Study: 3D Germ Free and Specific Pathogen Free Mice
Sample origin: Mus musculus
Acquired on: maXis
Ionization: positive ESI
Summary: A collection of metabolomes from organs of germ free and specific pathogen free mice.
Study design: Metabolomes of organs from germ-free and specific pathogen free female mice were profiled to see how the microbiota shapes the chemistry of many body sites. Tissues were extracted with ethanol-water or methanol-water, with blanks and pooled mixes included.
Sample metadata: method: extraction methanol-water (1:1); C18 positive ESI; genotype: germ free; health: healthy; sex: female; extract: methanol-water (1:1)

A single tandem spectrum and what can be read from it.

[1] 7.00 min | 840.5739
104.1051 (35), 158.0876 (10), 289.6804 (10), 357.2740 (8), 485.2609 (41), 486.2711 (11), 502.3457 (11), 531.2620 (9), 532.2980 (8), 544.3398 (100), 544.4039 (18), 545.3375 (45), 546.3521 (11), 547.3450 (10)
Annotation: Ion formula C46H83NO10P+; adduct and structure open. Class: Glycerophospholipids.
Peaks:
502.3457 C30H49NO3P+
544.3398 C28H51NO7P+
544.4039 C34H57O3P+•
545.3375 C31H47NO7+•
